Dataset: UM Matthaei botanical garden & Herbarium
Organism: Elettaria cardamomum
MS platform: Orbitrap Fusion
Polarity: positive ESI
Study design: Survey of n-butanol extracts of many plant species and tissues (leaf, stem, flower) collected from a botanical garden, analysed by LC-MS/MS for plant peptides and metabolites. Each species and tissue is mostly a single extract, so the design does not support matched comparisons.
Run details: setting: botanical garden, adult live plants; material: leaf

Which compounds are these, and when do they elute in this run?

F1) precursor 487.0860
(63.0435,2) = C2H7O2+ / (121.9072,2) / (163.0394,5) = C9H7O3+ / (185.0423,26) = C6H10NaO5+ / (296.9753,2) / (324.0230,8) = C15H9NaO7+• / (325.0322,17) = C15H10NaO7+ / (487.0830,100) = C21H20NaO12+ (precursor)
[M+Na]+ of C21H20O12: Hyperoside, O=c1c(OC2OC(CO)C(O)C(O)C2O)c(-c2ccc(O)c(O)c2)oc2cc(O)cc(O)c12, or an isomer much like it. It comes off at 4.5 min.
Chance of each structure for C21H20O12 [M+Na]+: Hyperoside, O=c1c(OC2OC(CO)C(O)C(O)C2O)c(-c2ccc(O)c(O)c2)oc2cc(O)cc(O)c12 0.30; Isoquercitroside, O=c1c(OC2OC(C(O)CO)C(O)C2O)c(-c2ccc(O)c(O)c2)oc2cc(O)cc(O)c12 0.09; O=c1c(OC2OC(CO)C(O)C(O)C2O)c(-c2cc(O)cc(O)c2)oc2cc(O)cc(O)c12 0.03; something else 0.58

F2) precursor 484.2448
(72.0815,2) = C4H10N+ / (112.1125,1) / (129.1388,1) / (142.0862,1) / (145.0288,2) / (155.1177,1) / (163.0392,7) = C9H7O3+ / (172.1446,1) / (177.0547,22) = C10H9O3+ / (220.0969,43) = C12H14NO3+ / (234.1125,20) = C13H16NO3+ / (237.1230,1) / (248.1281,4) = C14H18NO3+ / (269.1749,1) / (290.1859,1) / (291.1707,4) = C16H23N2O3+ / (304.2014,1) / (305.1849,3) = C17H25N2O3+ / (308.1969,17) = C16H26N3O3+ / (322.2125,22) = C17H28N3O3+ / (334.1768,1) / (466.2340,2) = C26H32N3O5+ (loss of H2O) / (467.2173,2) = C26H31N2O6+ (loss of NH3) / (484.2444,100) = C26H34N3O6+ (precursor)
Ion C26H34N3O6+, likely [M+H]+ of C26H33N3O6; structure open. It comes off at 4.2 min.
Chance of each structure for C26H33N3O6 [M+H]+: Caffeoyl,feruloyl-spermidine, COc1cc(C=CC(=O)NCCCCNCCCNC(=O)C=Cc2ccc(O)c(O)c2)ccc1O 0.06; COc1cc(C=CC(=O)NCCCN(CCCCN)C(=O)C=Cc2ccc(O)c(O)c2)ccc1O (in silico) 0.05; COc1cc(C=CC(=O)NCCCNCCCCNC(=O)C=Cc2ccc(O)c(O)c2)ccc1O (in silico) 0.04; something else 0.85

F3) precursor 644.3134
(81.0341,2) / (83.0863,3) / (85.0292,5) = C4H5O2+ / (91.0396,3) / (95.0499,2) / (111.0805,2) / (127.0393,3) / (145.0498,4) = C6H9O4+ / (163.0599,8) = C6H11O5+ / (175.1120,3) / (193.1225,32) = C12H17O2+ / (204.0914,2) / (211.1330,38) = C12H19O3+ / (267.1588,19) = C15H23O4+ / (285.1696,100) = C15H25O5+ / (333.2874,2) / (404.8029,2) / (469.8086,2) / (624.1744,3)
Ion C27H50NO16+, likely [M+NH4]+ of C27H46O16; structure open. It comes off at 4.3 min.

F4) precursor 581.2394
(99.8794,6) / (107.0496,11) = C7H7O+ / (135.0434,7) = C8H7O2+ / (137.0596,52) = C8H9O2+ / (163.0390,65) = C9H7O3+ / (167.0705,33) = C9H11O3+ / (175.0756,18) = C11H11O2+ / (177.0905,9) = C11H13O2+ / (179.0708,13) = C10H11O3+ / (187.0757,25) = C12H11O2+ / (191.0705,81) = C11H11O3+ / (193.0860,100) = C11H13O3+ / (195.0658,21) = C10H11O4+ / (203.0704,23) = C12H11O3+ / (205.0858,24) = C12H13O3+ / (213.0905,12) = C14H13O2+ / (307.0940,8) / (315.1244,13) = C18H19O5+ / (365.1375,15) = C22H21O5+ / (371.1491,58) = C21H23O6+ / (383.1500,7) = C22H23O6+ / (411.0252,7) / (466.7922,7)
Ion formula C32H37O10+; adduct and structure open. It comes off at 5.1 min.

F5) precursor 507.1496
(52.9341,3) / (81.0972,3) / (144.9170,5) / (177.0545,6) = C10H9O3+ / (361.0901,5) = C16H18NaO8+ / (418.2399,4) / (421.1479,42) = C19H26NaO9+ (loss of C3H2O3) / (463.1580,100) = C21H28NaO10+ (loss of CO2) / (507.1462,65) = C22H28NaO12+ (precursor)
Ion C22H28NaO12+, likely [M+Na]+ of C22H28O12; structure open. It comes off at 5.2 min.

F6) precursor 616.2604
(69.0342,2) / (85.0290,3) / (133.0284,7) = C8H5O2+ / (137.0603,4) / (145.0497,2) / (147.0442,1) / (153.0547,32) = C8H9O3+ / (163.0750,1) / (165.0546,26) = C9H9O3+ / (167.0704,82) = C9H11O3+ / (173.0600,1) / (177.0549,5) = C10H9O3+ / (179.0703,92) = C10H11O3+ / (181.0857,24) = C10H13O3+ / (187.0761,2) / (191.0703,10) = C11H11O3+ / (193.0860,17) = C11H13O3+ / (195.0659,6) = C10H11O4+ / (197.0809,100) = C10H13O4+ / (203.0708,1) / (205.0862,16) = C12H13O3+ / (207.0653,3) / (207.1019,5) = C12H15O3+ / (209.0807,13) = C11H13O4+ / (221.0816,3) / (223.0965,83) = C12H15O4+ / (229.0863,1) / (233.0814,2) / (235.0963,5) = C13H15O4+ / (247.0969,3) / (249.1115,2) / (253.1066,3) / (267.1230,3) / (383.1497,11) / (401.1598,21) / (419.1712,4)
Ion C28H42NO14+, likely [M+NH4]+ of C28H38O14; structure open. It comes off at 4.3 min.

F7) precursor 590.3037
(57.0343,3) / (69.0343,14) = C4H5O+ / (75.0444,2) / (77.9425,2) / (85.0290,33) = C4H5O2+ / (87.0445,30) = C4H7O2+ / (97.0288,36) = C5H5O2+ / (106.9992,2) / (115.0393,87) = C5H7O3+ / (117.0638,3) / (127.0387,14) = C6H7O3+ / (133.0497,100) = C5H9O4+ / (145.0499,33) = C6H9O4+ / (163.0603,19) = C6H11O5+ / (169.0497,3) / (173.7945,2) / (177.0561,3) / (241.0695,4) / (259.0815,9) = C11H15O7+ / (277.0905,5) / (295.1040,8) = C11H19O9+ / (325.1137,4) = C12H21O10+ / (372.3565,3) / (396.2805,3) / (521.0397,3)
Ion C24H48NO15+, likely [M+NH4]+ of C24H44O15; structure open. Class: Fatty Acyls. It comes off at 4.7 min.

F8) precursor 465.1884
(51.9024,1) / (65.9119,1) / (70.9269,1) / (81.0341,2) / (89.8926,2) / (97.0292,1) / (109.0291,2) / (127.0394,4) / (134.1623,1) / (166.0499,3) / (216.9794,2) / (234.9903,3) / (257.1284,2) / (272.1176,5) / (285.1234,100) = C16H17N2O3+ / (303.0485,3) / (303.1339,35) = C16H19N2O4+ / (305.3137,2) / (429.1657,21) = C22H25N2O7+ (loss of 2 H2O) / (447.1771,29) = C22H27N2O8+ (loss of H2O) / (465.1883,26) = C22H29N2O9+ (precursor)
Ion C22H29N2O9+, likely [M+H]+ of C22H28N2O9; structure open. It comes off at 4.9 min.

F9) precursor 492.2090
(66.0775,4) / (69.0344,6) = C4H5O+ / (85.0289,32) = C4H5O2+ / (97.0291,10) = C5H5O2+ / (99.0449,5) = C5H7O2+ / (105.0702,54) = C8H9+ / (127.0393,64) = C6H7O3+ / (133.0649,56) / (145.0495,67) = C6H9O4+ / (151.0755,30) = C9H11O2+ / (158.1678,5) / (220.0461,5) / (277.1063,25) / (295.1175,100) = C15H19O6+ / (403.6914,5)
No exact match. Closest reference: 6-O-(Phenylacetyl)-alpha-D-glucopyranosyl alpha-D-glucopyranoside, O=C(Cc1ccccc1)OCC1OC(OC2OC(CO)C(O)C(O)C2O)C(O)C(O)C1O ([M+NH4]+ 478.1919), shifted by +14.0157 (+CH2). Likely C21H30O12, observed as [M+NH4]+. Reads as one more CH2 (methylated form or homolog). The link is tentative. It comes off at 4.5 min.

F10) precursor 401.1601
(111.8812,1) / (137.0599,3) / (153.0548,6) = C8H9O3+ / (167.0704,100) = C9H11O3+ / (173.0595,1) / (177.0547,22) = C10H9O3+ / (179.0702,8) = C10H11O3+ / (187.0748,2) / (191.0700,5) = C11H11O3+ / (193.0861,6) = C11H13O3+ / (197.0610,2) / (203.0706,2) / (205.0857,13) = C12H13O3+ / (206.1618,1) / (207.0662,5) = C11H11O4+ / (207.1013,2) / (209.0811,15) = C11H13O4+ / (217.0860,4) = C13H13O3+ / (233.1177,2) / (235.0976,3) / (277.0200,2) / (323.1267,2) / (325.0627,2) / (351.1211,2) / (354.9423,2) / (383.1481,15) = C22H23O6+ (loss of H2O) / (394.4059,2) / (401.1599,12) = C22H25O7+ (precursor)
Best ion formula, uncertain: C22H25O7+. It comes off at 4.3 min.

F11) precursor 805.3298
(127.0396,3) / (163.0399,4) / (166.0863,8) = C9H12NO2+ / (177.0546,22) = C10H9O3+ / (219.2282,3) / (332.7996,4) / (337.1185,15) = C19H17N2O4+ / (357.1457,15) = C19H21N2O5+ / (369.1449,8) = C20H21N2O5+ / (490.1991,17) / (520.2078,72) = C28H30N3O7+ / (521.2151,9) / (522.2239,100) = C28H32N3O7+ / (563.9554,4) / (675.5195,4) / (684.2767,11) = C34H42N3O12+ / (720.6100,4)
Ion C41H49N4O13+, likely [M+H]+ of C41H48N4O13; structure open. It comes off at 5.4 min.

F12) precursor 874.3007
(81.0341,1) / (85.0288,2) / (91.0547,2) / (97.0289,1) / (109.0288,5) = C6H5O2+ / (127.0392,12) = C6H7O3+ / (145.0284,3) / (145.0497,1) / (177.0547,100) = C10H9O3+ / (195.0655,5) = C10H11O4+ / (213.0393,3) / (231.0497,4) / (235.0603,1) / (267.1017,1) / (285.0761,2) / (321.0969,1) / (339.0700,3) / (357.0818,2) / (533.1286,3) / (551.1443,2) / (569.1501,25) = C25H29O15+ / (587.1613,1) / (641.1846,3)
Ion C38H52NO22+, likely [M+NH4]+ of C38H48O22; structure open. It comes off at 5.1 min.

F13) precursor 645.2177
(56.9743,3) / (77.0431,4) / (177.0551,13) = C10H9O3+ / (312.8057,5) / (397.1617,9) = C21H26NaO6+ / (559.2126,23) = C27H36NaO11+ (loss of C3H2O3) / (601.2251,91) = C29H38NaO12+ (loss of CO2) / (645.2136,100) = C30H38NaO14+ (precursor)
Ion C30H38NaO14+, likely [M+Na]+ of C30H38O14; structure open. It comes off at 5.5 min.

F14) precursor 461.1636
(65.0930,2) / (82.8670,3) / (127.0388,4) = C6H7O3+ / (149.1322,3) / (185.0426,19) = C6H10NaO5+ / (195.1379,8) = C12H19O2+ / (203.0527,15) = C6H12NaO6+ / (281.1746,2) / (299.1100,86) = C12H20NaO7+ / (339.1792,4) = C16H28NaO6+ / (425.2126,3) / (461.1621,100) = C18H30NaO12+ (precursor)
Ion C18H30NaO12+, likely [M+Na]+ of C18H30O12; structure open. Another ion of the same compound would help confirm this. It comes off at 4.1 min.

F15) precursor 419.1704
(61.9679,1) / (71.0866,2) / (137.0595,3) / (147.0439,3) / (153.0548,20) = C8H9O3+ / (161.0603,3) / (165.0551,2) / (167.0704,100) = C9H11O3+ / (173.0599,1) / (175.0751,2) / (177.0547,25) = C10H9O3+ / (179.0703,67) = C10H11O3+ / (191.0708,3) / (193.0862,35) = C11H13O3+ / (197.0622,2) / (197.0817,4) / (203.0697,2) / (205.0862,5) = C12H13O3+ / (207.0654,4) / (207.1016,2) / (209.0808,20) = C11H13O4+ / (217.0855,3) / (235.0960,2) / (247.0960,1) / (319.0979,1) / (354.2569,1) / (370.8544,2) / (383.1513,11) = C22H23O6+ (loss of 2 H2O) / (393.2278,1) / (401.1581,7) = C22H25O7+ (loss of H2O)
Ion formula C22H27O8+; adduct and structure open. It comes off at 4.3 min.

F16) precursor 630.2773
(57.0110,3) / (71.9883,3) / (118.9834,3) / (127.0391,5) = C6H7O3+ / (150.0718,3) / (165.0546,13) = C9H9O3+ / (167.0703,89) = C9H11O3+ / (177.0548,11) = C10H9O3+ / (181.0858,7) = C10H13O3+ / (193.0860,100) = C11H13O3+ / (195.1013,9) = C11H15O3+ / (197.0808,80) = C10H13O4+ / (205.0857,12) = C12H13O3+ / (207.1015,13) = C12H15O3+ / (209.0816,9) = C11H13O4+ / (219.1018,20) = C13H15O3+ / (229.0941,3) / (237.0901,6) = C16H13O2+ / (237.1121,70) = C13H17O4+ / (253.1075,4) = C13H17O5+ / (267.1219,5) = C14H19O5+ / (272.8188,3) / (397.1654,4) / (415.1749,8) / (433.1845,4)
Ion C29H44NO14+, likely [M+NH4]+ of C29H40O14; structure open. It comes off at 4.7 min.

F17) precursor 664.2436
(53.8994,2) / (81.0339,3) / (84.9775,2) / (85.0291,3) / (109.0287,9) = C6H5O2+ / (127.0391,15) = C6H7O3+ / (137.0964,4) = C9H13O+ / (145.0291,4) / (146.9963,2) / (155.1063,3) / (163.0392,11) = C9H7O3+ / (177.0547,100) = C10H9O3+ / (183.1017,4) / (194.1605,2) / (194.2430,2) / (195.0658,4) / (201.1122,4) = C10H17O4+ / (213.0390,4) = C9H9O6+ / (308.0526,3) / (309.1332,6) = C16H21O6+ / (327.1436,5) = C16H23O7+ / (357.0820,2) / (511.3304,2) / (533.1265,3) / (569.1489,12) = C25H29O15+ (loss of C3H13NO2)
Ion C28H42NO17+, likely [M+NH4]+ of C28H38O17; structure open. It comes off at 4.7 min.

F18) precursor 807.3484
(166.0864,9) = C9H12NO2+ / (177.0543,8) = C10H9O3+ / (204.0647,7) / (218.0817,3) / (285.1252,4) / (299.1372,5) / (325.1181,10) = C18H17N2O4+ / (337.1183,22) = C19H17N2O4+ / (357.1444,8) = C19H21N2O5+ / (430.1780,7) / (448.1875,29) = C25H26N3O5+ / (449.1956,11) / (450.2022,9) = C25H28N3O5+ / (460.1877,19) = C26H26N3O5+ / (476.1801,8) = C26H26N3O6+ / (477.1911,7) / (478.1982,6) = C26H28N3O6+ / (487.1734,5) / (490.1982,47) = C27H28N3O6+ / (492.2139,12) = C27H30N3O6+ / (522.2268,14) = C33H32NO5+ / (574.8813,4) / (595.2555,15) / (609.3909,3) / (611.2455,7) / (612.2542,6) = C31H38N3O10+ / (613.2662,100) / (645.2842,19) / (652.2507,35) = C33H38N3O11+ / (653.2676,14) = C29H41N4O13+ / (654.2640,10) = C33H40N3O11+ / (684.2775,12) / (685.2870,4) / (757.2999,6) / (775.3162,55) = C40H47N4O12+ (loss of CH4O) / (807.3448,18) = C41H51N4O13+ (precursor)
Ion C41H51N4O13+, likely [M+H]+ of C41H50N4O13; structure open. It comes off at 5.4 min.
Chance of each structure for C41H50N4O13 [M+H]+: C=CC1=C(C)C(Cc2[nH]c(C3c4[nH]c(Cc5[nH]c(C=O)c(C)c5CCOC5OC(CO)C(O)C(O)C5O)c(C)c4C(=O)C3C(=O)OC)c(CCC(=O)O)c2C)NC1=O 0.48; something else 0.52
